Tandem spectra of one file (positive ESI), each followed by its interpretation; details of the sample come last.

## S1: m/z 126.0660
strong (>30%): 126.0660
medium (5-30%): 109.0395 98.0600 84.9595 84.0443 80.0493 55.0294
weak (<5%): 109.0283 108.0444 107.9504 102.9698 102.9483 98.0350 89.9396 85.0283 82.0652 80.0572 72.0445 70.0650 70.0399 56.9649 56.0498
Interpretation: Composition C5H8N3O+; not identified further. Likely class: Diazines. Confidence 1.00. tR 2.8 min.
Peaks: 126.0660 C5H8N3O+ (precursor) | 109.0395 C5H5N2O+ (NH3 lost) | 98.0350 C3H4N3O+ (C2H4 lost) | 84.0443 C4H6NO+ (CH2N2 lost) | 70.0650 C4H8N+ (CN2O lost) | 56.0498 C3H6N+ (C2H2N2O lost) | 55.0294 C2H3N2+ (C3H5NO lost)

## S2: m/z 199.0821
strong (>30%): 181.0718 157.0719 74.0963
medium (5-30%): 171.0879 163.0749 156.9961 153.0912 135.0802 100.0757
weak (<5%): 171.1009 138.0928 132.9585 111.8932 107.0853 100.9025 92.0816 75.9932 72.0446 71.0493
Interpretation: Likely formula C7H10N4O3 ([M+H]+, ion C7H11N4O3+). Confidence 0.96. tR 2.7 min.
Possible structures for C7H10N4O3 [M+H]+ (probability): 5-Acetylamino-6-amino-3-methyluracil, CC(=O)Nc1c(N)[nH]c(=O)n(C)c1=O (39%) | 6-Amino-5-formamido-1,3-dimethyluracil, Cn1c(N)c(NC=O)c(=O)n(C)c1=O (15%) | not listed (46%)
Peaks: 181.0718 C7H9N4O2+ (H2O lost) | 171.0879 C6H11N4O2+ (CO lost) | 157.0719 C5H9N4O2+ (C2H2O lost) | 100.0757 C5H10NO+ (C2HN3O2 lost) | 72.0446 C3H6NO+

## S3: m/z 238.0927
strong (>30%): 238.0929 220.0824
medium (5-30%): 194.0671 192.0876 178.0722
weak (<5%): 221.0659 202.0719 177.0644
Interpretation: [M+H]+, C9H11N5O3, c1nc2[nH]c(N)nc(=O)c2nc1C(O)C(C)O, Biopterin [level 2]. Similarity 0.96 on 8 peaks. tR 5.5 min.
Peaks: 238.0929 C9H12N5O3+ (precursor) | 221.0659 C9H9N4O3+ (NH3 lost) | 220.0824 C9H10N5O2+ (H2O lost) | 202.0719 C9H8N5O+ (2 H2O lost) | 194.0671 C7H8N5O2+ (C2H4O lost) | 192.0876 C8H10N5O+ (CH2O2 lost) | 178.0722 C7H8N5O+ (C2H4O2 lost)

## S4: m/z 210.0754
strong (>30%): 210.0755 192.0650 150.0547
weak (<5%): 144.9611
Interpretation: Likely formula C10H11NO4 ([M+H]+, ion C10H12NO4+). Confidence 0.90. tR 6.6 min.
Peaks: 210.0755 C10H12NO4+ (precursor) | 192.0650 C10H10NO3+ (H2O lost) | 150.0547 C8H8NO2+ (C2H4O2 lost)

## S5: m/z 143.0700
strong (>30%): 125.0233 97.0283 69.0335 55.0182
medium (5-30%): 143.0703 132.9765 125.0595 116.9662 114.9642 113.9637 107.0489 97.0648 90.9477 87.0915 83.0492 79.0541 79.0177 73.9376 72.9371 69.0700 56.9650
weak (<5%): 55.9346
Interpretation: Composition C7H11O3+; not identified further. Confidence 0.99. tR 3.5 min.
Peaks: 143.0703 C7H11O3+ (precursor) | 125.0595 C7H9O2+ (H2O lost) | 107.0489 C7H7O+ (2 H2O lost) | 97.0648 C6H9O+ (CH2O2 lost) | 97.0283 C5H5O2+ (C2H6O lost) | 83.0492 C5H7O+ (C2H4O2 lost) | 79.0541 C6H7+ (CH2O2 + H2O lost) | 79.0177 C5H3O+ (C2H8O2 lost) | 69.0700 C5H9+ (C2H2O3 lost) | 69.0335 C4H5O+ (C3H6O2 lost) | 55.0182 C3H3O+ (C4H8O2 lost)

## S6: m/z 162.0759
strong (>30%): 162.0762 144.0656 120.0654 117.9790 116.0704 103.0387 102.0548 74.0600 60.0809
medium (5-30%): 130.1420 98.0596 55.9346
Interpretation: Likely formula C6H11NO4 ([M+H]+, ion C6H12NO4+). Confidence 0.92. tR 3.4 min.
Peaks: 162.0762 C6H12NO4+ (precursor) | 144.0656 C6H10NO3+ (H2O lost) | 120.0654 C4H10NO3+ (C2H2O lost) | 116.0704 C5H10NO2+ (CH2O2 lost) | 103.0387 C4H7O3+ (C2H5NO lost) | 102.0548 C4H8NO2+ (C2H4O2 lost) | 98.0596 C5H8NO+ (CH2O2 + H2O lost) | 74.0600 C3H8NO+ (C3H4O3 lost) | 60.0809 C3H10N+

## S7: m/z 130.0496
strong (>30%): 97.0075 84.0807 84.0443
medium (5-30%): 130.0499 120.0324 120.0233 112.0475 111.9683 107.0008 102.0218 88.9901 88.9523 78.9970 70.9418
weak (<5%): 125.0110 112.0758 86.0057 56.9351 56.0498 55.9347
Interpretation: Composition C5H8NO3+; not identified further. Likely class: Carboxylic acids and derivatives. May be an in-source fragment. Confidence 1.00. tR 4.2 min.
Peaks: 130.0499 C5H8NO3+ (precursor) | 84.0443 C4H6NO+ (CH2O2 lost) | 56.0498 C3H6N+ (C2H2O3 lost)

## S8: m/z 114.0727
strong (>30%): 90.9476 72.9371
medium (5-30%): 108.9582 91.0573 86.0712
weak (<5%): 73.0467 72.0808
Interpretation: No annotation. tR 3.0 min.

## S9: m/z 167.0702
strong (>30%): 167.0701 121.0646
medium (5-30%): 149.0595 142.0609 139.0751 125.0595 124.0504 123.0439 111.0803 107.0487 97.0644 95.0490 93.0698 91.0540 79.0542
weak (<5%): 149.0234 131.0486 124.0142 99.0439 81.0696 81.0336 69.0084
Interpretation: Composition C9H11O3+; not identified further. Confidence 1.00. tR 2.7 min.
Peaks: 167.0701 C9H11O3+ (precursor) | 149.0595 C9H9O2+ (H2O lost) | 139.0751 C8H11O2+ (CO lost) | 131.0486 C9H7O+ (2 H2O lost) | 125.0595 C7H9O2+ (C2H2O lost) | 123.0439 C7H7O2+ (C2H4O lost) | 121.0646 C8H9O+ (CH2O2 lost) | 111.0803 C7H11O+ (C2O2 lost) | 107.0487 C7H7O+ (C2H4O2 lost) | 99.0439 C5H7O2+ (C4H4O lost) | 97.0644 C6H9O+ (C3H2O2 lost) | 95.0490 C6H7O+ (C3H4O2 lost) | 93.0698 C7H9+ (C2H2O3 lost) | 91.0540 C7H7+ (C2H4O3 lost) | 81.0696 C6H9+ (C3H2O3 lost) | 81.0336 C5H5O+ (C4H6O2 lost) | 79.0542 C6H7+ (C3H4O3 lost)

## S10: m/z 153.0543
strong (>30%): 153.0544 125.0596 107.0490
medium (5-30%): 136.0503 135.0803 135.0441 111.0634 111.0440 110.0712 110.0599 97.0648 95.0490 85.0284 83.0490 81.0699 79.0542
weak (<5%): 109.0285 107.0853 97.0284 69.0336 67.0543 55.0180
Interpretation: Composition C8H9O3+; not identified further. Confidence 1.00. tR 2.7 min.
Peaks: 153.0544 C8H9O3+ (precursor) | 135.0441 C8H7O2+ (H2O lost) | 125.0596 C7H9O2+ (CO lost) | 111.0440 C6H7O2+ (C2H2O lost) | 109.0285 C6H5O2+ (C2H4O lost) | 107.0490 C7H7O+ (CH2O2 lost) | 97.0648 C6H9O+ (C2O2 lost) | 97.0284 C5H5O2+ (C3H4O lost) | 95.0490 C6H7O+ (C2H2O2 lost) | 85.0284 C4H5O2+ (C4H4O lost) | 83.0490 C5H7O+ (C3H2O2 lost) | 81.0699 C6H9+ (C2O3 lost) | 79.0542 C6H7+ (C2H2O3 lost) | 69.0336 C4H5O+ (C4H4O2 lost) | 67.0543 C5H7+ (C3H2O3 lost) | 55.0180 C3H3O+ (C5H6O2 lost)

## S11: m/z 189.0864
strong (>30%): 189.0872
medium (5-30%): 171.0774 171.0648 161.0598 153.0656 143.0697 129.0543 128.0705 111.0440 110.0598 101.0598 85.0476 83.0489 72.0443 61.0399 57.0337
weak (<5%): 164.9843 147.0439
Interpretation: Composition C7H13N2O4+; not identified further. Confidence 0.99. tR 3.1 min.
Possible structures (probability): [(3R,4R,5R,6S)-3,4,5-trihydroxy-6-methyloxan-2-yl]urea, CC1OC(NC(N)=O)C(O)C(O)C1O as [M+H-H2O]+ (30%) | NC1=NC2C(O)C(O)C(CO)C2O1 as [M+H]+ (12%) | 6,7,8-trihydroxy-2,4-diazabicyclo[3.3.1]nonan-3-one, O=C1NC2CC(N1)C(O)C(O)C2O as [M+H]+ (4%) | CC12OC(N)=NC1OC(CO)C2O as [M+H]+ (4%) | not listed (50%)
Peaks: 189.0872 C7H13N2O4+ (precursor) | 153.0656 C7H9N2O2+ (2 H2O lost) | 129.0543 C6H9O3+ (CH4N2O lost) | 128.0705 C6H10NO2+ (CH3NO2 lost) | 111.0440 C6H7O2+ (CH6N2O2 lost) | 110.0598 C6H8NO+ (CH5NO3 lost) | 101.0598 C5H9O2+ (C2H4N2O2 lost) | 83.0489 C5H7O+ | 72.0443 C3H6NO+ | 57.0337 C3H5O+

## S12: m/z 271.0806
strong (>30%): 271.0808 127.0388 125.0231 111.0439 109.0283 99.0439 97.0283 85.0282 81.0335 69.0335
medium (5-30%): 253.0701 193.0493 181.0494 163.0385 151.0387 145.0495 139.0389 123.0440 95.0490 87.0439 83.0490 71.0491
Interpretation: Composition C12H15O7+; not identified further. Confidence 0.99. tR 2.7 min.
Peaks: 271.0808 C12H15O7+ (precursor) | 253.0701 C12H13O6+ (H2O lost) | 193.0493 C10H9O4+ (C2H6O3 lost) | 181.0494 C9H9O4+ (C3H6O3 lost) | 163.0385 C9H7O3+ | 151.0387 C8H7O3+ | 145.0495 C6H9O4+ | 139.0389 C7H7O3+ | 127.0388 C6H7O3+ | 125.0231 C6H5O3+ | 123.0440 C7H7O2+ | 111.0439 C6H7O2+ | 109.0283 C6H5O2+ | 99.0439 C5H7O2+ | 97.0283 C5H5O2+ | 95.0490 C6H7O+ | 87.0439 C4H7O2+ | 85.0282 C4H5O2+ | 83.0490 C5H7O+ | 81.0335 C5H5O+ | 71.0491 C4H7O+ | 69.0335 C4H5O+

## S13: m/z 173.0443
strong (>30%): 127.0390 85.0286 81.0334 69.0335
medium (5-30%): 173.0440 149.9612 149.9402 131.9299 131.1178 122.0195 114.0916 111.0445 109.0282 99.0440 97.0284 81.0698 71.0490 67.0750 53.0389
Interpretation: Composition C7H9O5+; not identified further. Confidence 1.00. tR 6.6 min.
Peaks: 173.0440 C7H9O5+ (precursor) | 127.0390 C6H7O3+ (CH2O2 lost) | 111.0445 C6H7O2+ (CH2O3 lost) | 109.0282 C6H5O2+ (CH2O2 + H2O lost) | 99.0440 C5H7O2+ (C2H2O3 lost) | 97.0284 C5H5O2+ (C2H4O3 lost) | 85.0286 C4H5O2+ (C3H4O3 lost) | 81.0334 C5H5O+ (C2H4O4 lost) | 71.0490 C4H7O+ | 69.0335 C4H5O+ | 53.0389 C4H5+

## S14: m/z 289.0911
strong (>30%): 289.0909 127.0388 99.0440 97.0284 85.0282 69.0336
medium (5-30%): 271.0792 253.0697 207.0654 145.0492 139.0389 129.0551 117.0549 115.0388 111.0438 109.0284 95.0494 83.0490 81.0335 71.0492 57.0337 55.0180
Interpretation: Composition C12H17O8+; not identified further. Confidence 1.00. tR 2.7 min.
Peaks: 289.0909 C12H17O8+ (precursor) | 253.0697 C12H13O6+ (2 H2O lost) | 207.0654 C11H11O4+ (CH6O4 lost) | 145.0492 C6H9O4+ | 139.0389 C7H7O3+ | 129.0551 C6H9O3+ | 127.0388 C6H7O3+ | 117.0549 C5H9O3+ | 115.0388 C5H7O3+ | 111.0438 C6H7O2+ | 109.0284 C6H5O2+ | 99.0440 C5H7O2+ | 97.0284 C5H5O2+ | 95.0494 C6H7O+ | 85.0282 C4H5O2+ | 83.0490 C5H7O+ | 81.0335 C5H5O+ | 71.0492 C4H7O+ | 69.0336 C4H5O+ | 57.0337 C3H5O+ | 55.0180 C3H3O+

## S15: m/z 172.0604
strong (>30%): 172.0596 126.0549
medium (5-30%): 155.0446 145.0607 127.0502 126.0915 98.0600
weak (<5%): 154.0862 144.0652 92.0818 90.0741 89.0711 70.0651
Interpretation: Composition C7H10NO4+; not identified further. Confidence 1.00. tR 2.8 min.
Possible structures (probability): N-acetyl-dl-glutamic acid, CC(=O)NC(CCC(=O)O)C(=O)O as [M+H-H2O]+ (30%) | 2-[formyl(methyl)amino]pentanedioic acid, CN(C=O)C(CCC(=O)O)C(=O)O as [M+H-H2O]+ (9%) | 4-(1-carboxyethylamino)-4-oxobutanoic acid, CC(NC(=O)CCC(=O)O)C(=O)O as [M+H-H2O]+ (6%) | 2,3,4,5-tetrahydrodipicolinic acid, O=C(O)C1=NC(C(=O)O)CCC1 as [M+H]+ (4%) | not listed (51%)
Peaks: 172.0596 C7H10NO4+ (precursor) | 144.0652 C6H10NO3+ (CO lost) | 126.0549 C6H8NO2+ (CH2O2 lost) | 98.0600 C5H8NO+ (C2H2O3 lost)

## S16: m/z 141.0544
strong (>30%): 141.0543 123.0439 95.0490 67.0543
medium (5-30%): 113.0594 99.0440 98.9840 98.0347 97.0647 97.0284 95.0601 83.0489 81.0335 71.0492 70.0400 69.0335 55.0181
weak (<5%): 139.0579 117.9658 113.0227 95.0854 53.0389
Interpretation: Composition C7H9O3+; not identified further. Confidence 0.99. tR 2.7 min.
Peaks: 141.0543 C7H9O3+ (precursor) | 123.0439 C7H7O2+ (H2O lost) | 113.0594 C6H9O2+ (CO lost) | 113.0227 C5H5O3+ (C2H4 lost) | 99.0440 C5H7O2+ (C2H2O lost) | 97.0647 C6H9O+ (CO2 lost) | 97.0284 C5H5O2+ (C2H4O lost) | 95.0490 C6H7O+ (CH2O2 lost) | 83.0489 C5H7O+ (C2H2O2 lost) | 81.0335 C5H5O+ (C2H4O2 lost) | 71.0492 C4H7O+ (C3H2O2 lost) | 69.0335 C4H5O+ (C3H4O2 lost) | 67.0543 C5H7+ (C2H2O3 lost) | 55.0181 C3H3O+ (C4H6O2 lost) | 53.0389 C4H5+ (C3H4O3 lost)

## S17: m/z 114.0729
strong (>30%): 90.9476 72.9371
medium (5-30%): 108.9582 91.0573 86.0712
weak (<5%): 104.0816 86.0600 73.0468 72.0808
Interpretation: Not annotated. tR 3.3 min.

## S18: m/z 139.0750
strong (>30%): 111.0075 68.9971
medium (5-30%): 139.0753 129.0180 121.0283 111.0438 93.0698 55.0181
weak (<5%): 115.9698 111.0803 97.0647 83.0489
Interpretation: Composition C8H11O2+; not identified further. Confidence 1.00. tR 3.0 min.
Peaks: 139.0753 C8H11O2+ (precursor) | 111.0438 C6H7O2+ (C2H4 lost) | 93.0698 C7H9+ (CH2O2 lost) | 68.9971 C3HO2+ (C5H10 lost) | 55.0181 C3H3O+ (C5H8O lost)

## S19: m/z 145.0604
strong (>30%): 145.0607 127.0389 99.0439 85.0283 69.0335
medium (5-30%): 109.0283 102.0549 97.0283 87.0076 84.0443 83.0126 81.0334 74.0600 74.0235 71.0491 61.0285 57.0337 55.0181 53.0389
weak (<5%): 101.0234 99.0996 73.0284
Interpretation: Likely formula C5H8N2O3 ([M+H]+, ion C5H9N2O3+). Confidence 0.96. tR 2.7 min.
Peaks: 145.0607 C5H9N2O3+ (precursor) | 102.0549 C4H8NO2+ (HNCO lost) | 101.0234 C4H5O3+ (CH4N2 lost) | 87.0076 C3H3O3+ (C2H6N2 lost) | 85.0283 C4H5O2+ (CH4N2O lost) | 84.0443 C4H6NO+ (CH3NO2 lost) | 83.0126 C4H3O2+ (CH6N2O lost) | 74.0600 C3H8NO+ (C2HNO2 lost) | 74.0235 C2H4NO2+ (C3H5NO lost) | 73.0284 C3H5O2+ (C2H4N2O lost) | 71.0491 C4H7O+ (CH2N2O2 lost) | 69.0335 C4H5O+ (CH4N2O2 lost) | 61.0285 C2H5O2+ (C3H4N2O lost) | 57.0337 C3H5O+ (C2H4N2O2 lost) | 55.0181 C3H3O+ (C2H6N2O2 lost) | 53.0389 C4H5+ (CH4N2O3 lost)

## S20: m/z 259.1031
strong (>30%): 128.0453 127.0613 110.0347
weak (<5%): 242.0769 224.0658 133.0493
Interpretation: Putatively Acadesine (C9H14N4O5, [M+H]+): N=C(O)c1ncn(C2OC(CO)C(O)C2O)c1N. tR 3.8 min.
Peaks: 242.0769 C9H12N3O5+ (NH3 lost) | 224.0658 C9H10N3O4+ (H2O + NH3 lost) | 133.0493 C5H9O4+ | 128.0453 C4H6N3O2+ | 127.0613 C4H7N4O+ | 110.0347 C4H4N3O+

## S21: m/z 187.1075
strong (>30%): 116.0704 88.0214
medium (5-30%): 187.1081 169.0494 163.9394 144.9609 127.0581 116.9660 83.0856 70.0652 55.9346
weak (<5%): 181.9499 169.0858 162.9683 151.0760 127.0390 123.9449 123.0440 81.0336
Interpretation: Likely formula C8H14N2O3 ([M+H]+, ion C8H15N2O3+). Likely class: Carboxylic acids and derivatives. Confidence 0.92. tR 3.1 min.
Possible structures for C8H14N2O3 [M+H]+ (probability): Alanyl-proline, CC(N)C(=O)N1CCCC1C(=O)O (44%) | 1-[2-(methylamino)acetyl]pyrrolidine-2-carboxylic acid, CNCC(=O)N1CCCC1C(=O)O (9%) | not listed (47%)
Peaks: 187.1081 C8H15N2O3+ (precursor) | 127.0390 C6H7O3+ (C2H8N2 lost) | 116.0704 C5H10NO2+ (C3H5NO lost) | 83.0856 C6H11+ | 81.0336 C5H5O+ | 70.0652 C4H8N+

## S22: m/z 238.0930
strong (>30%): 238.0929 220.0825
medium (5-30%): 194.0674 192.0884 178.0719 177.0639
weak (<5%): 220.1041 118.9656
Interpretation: C9H11N5O3, seen as [M+H]+. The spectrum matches Biopterin, CC(O)C(O)c1cnc2[nH]c(N)nc(=O)c2n1 (MSI level 2). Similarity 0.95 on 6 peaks. tR 6.6 min.
Peaks: 238.0929 C9H12N5O3+ (precursor) | 220.0825 C9H10N5O2+ (H2O lost) | 194.0674 C7H8N5O2+ (C2H4O lost) | 192.0884 C8H10N5O+ (CH2O2 lost) | 178.0719 C7H8N5O+ (C2H4O2 lost)

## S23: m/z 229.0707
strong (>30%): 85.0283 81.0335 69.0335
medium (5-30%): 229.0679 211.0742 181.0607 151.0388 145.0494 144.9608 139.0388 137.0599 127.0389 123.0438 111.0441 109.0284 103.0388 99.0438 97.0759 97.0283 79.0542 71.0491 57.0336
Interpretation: Composition C10H13O6+; not identified further. Confidence 1.00. tR 2.7 min.
Peaks: 229.0679 C10H13O6+ (precursor) | 151.0388 C8H7O3+ (C2H6O3 lost) | 145.0494 C6H9O4+ (C4H4O2 lost) | 139.0388 C7H7O3+ (C3H6O3 lost) | 137.0599 C8H9O2+ (C2H4O4 lost) | 127.0389 C6H7O3+ | 123.0438 C7H7O2+ | 111.0441 C6H7O2+ | 109.0284 C6H5O2+ | 103.0388 C4H7O3+ | 99.0438 C5H7O2+ | 97.0283 C5H5O2+ | 85.0283 C4H5O2+ | 81.0335 C5H5O+ | 79.0542 C6H7+ | 71.0491 C4H7O+ | 69.0335 C4H5O+ | 57.0336 C3H5O+

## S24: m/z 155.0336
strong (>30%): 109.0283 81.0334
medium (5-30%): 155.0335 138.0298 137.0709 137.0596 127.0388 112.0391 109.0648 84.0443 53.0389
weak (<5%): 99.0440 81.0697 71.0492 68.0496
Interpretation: Likely formula C7H6O4 ([M+H]+, ion C7H7O4+). Confidence 0.94. tR 2.7 min.
Possible structures for C7H6O4 [M+H]+ (probability): Terreic acid, CC1=C(O)C(=O)C2OC2C1=O (30%) | 2,5,6-trihydroxycyclohepta-2,4,6-trien-1-one, O=c1cc(O)c(O)ccc1O (7%) | patulin, O=C1C=C2C(=CCOC2O)O1 (4%) | 3,5-dihydroxy-2-methylcyclohexa-2,5-diene-1,4-dione, CC1=C(O)C(=O)C(O)=CC1=O (4%) | O=C1C=C(CO)C(=O)C2OC12 (3%) | not listed (52%)
Peaks: 155.0335 C7H7O4+ (precursor) | 127.0388 C6H7O3+ (CO lost) | 109.0283 C6H5O2+ (CH2O2 lost) | 99.0440 C5H7O2+ (C2O2 lost) | 81.0334 C5H5O+ (C2H2O3 lost) | 53.0389 C4H5+

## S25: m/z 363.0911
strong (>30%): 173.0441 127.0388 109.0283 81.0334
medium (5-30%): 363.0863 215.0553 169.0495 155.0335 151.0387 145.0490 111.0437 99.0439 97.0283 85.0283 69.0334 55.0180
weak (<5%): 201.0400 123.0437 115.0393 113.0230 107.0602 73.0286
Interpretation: Formula only (level 4): ion C14H19O11+; adduct uncertain. tR 6.6 min.
Peaks: 215.0553 C9H11O6+ | 201.0400 C8H9O6+ | 173.0441 C7H9O5+ | 169.0495 C8H9O4+ | 155.0335 C7H7O4+ | 151.0387 C8H7O3+ | 145.0490 C6H9O4+ | 127.0388 C6H7O3+ | 123.0437 C7H7O2+ | 115.0393 C5H7O3+ | 113.0230 C5H5O3+ | 111.0437 C6H7O2+ | 109.0283 C6H5O2+ | 99.0439 C5H7O2+ | 97.0283 C5H5O2+ | 85.0283 C4H5O2+ | 81.0334 C5H5O+ | 73.0286 C3H5O2+ | 69.0334 C4H5O+ | 55.0180 C3H3O+

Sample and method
Organism: Homo sapiens
Method: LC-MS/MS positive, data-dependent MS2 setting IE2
Material: breast milk
Project: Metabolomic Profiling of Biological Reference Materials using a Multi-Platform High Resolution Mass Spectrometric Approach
